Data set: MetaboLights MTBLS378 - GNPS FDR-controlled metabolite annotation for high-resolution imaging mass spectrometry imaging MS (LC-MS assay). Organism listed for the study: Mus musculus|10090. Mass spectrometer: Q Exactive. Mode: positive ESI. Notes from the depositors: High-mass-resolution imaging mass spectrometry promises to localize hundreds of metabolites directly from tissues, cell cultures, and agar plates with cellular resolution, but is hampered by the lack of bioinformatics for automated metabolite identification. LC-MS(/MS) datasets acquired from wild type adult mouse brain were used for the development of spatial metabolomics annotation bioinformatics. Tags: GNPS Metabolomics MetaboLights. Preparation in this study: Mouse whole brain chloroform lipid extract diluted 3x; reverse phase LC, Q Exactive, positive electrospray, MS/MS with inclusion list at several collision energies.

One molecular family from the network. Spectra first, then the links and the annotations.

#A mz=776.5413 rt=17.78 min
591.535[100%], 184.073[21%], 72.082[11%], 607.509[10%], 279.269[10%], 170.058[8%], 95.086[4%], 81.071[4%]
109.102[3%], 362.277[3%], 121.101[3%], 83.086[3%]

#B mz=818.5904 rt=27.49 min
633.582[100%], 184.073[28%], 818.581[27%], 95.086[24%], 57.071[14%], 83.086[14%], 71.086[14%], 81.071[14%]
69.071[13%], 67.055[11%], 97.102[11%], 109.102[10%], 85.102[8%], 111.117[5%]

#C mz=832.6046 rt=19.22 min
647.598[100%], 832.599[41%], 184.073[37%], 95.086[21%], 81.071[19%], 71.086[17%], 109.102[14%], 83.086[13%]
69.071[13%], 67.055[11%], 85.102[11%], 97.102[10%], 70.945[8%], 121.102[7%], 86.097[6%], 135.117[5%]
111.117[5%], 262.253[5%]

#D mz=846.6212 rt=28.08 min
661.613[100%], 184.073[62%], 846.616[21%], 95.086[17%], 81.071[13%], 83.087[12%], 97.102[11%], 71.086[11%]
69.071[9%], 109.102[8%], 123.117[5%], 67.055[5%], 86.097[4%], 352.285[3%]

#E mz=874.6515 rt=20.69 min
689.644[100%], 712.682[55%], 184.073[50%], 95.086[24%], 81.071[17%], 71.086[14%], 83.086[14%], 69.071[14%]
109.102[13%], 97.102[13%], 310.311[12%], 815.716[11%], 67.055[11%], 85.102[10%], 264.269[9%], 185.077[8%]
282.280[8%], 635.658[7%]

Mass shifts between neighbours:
B to C: +14.014, +CH2
C to D: +14.017, +CH2
C to E: +42.047, +C3H6
A to D: +70.080, +C5H10

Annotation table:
C: PS 39:1, C45H86NO10P, [M+H]+; phosphatidylserine by its class-specific fragments.
B: phosphatidylserine; PS 38:1; C44H84NO10P; [M+H]+.
D: PS 40:1, C46H88NO10P, [M+H]+; phosphatidylserine by its class-specific fragments.
E: phosphatidylserine; PS 42:1; C48H92NO10P; [M+H]+.
A: PS 35:1, C41H78NO10P, [M+H]+; phosphatidylserine by its class-specific fragments.
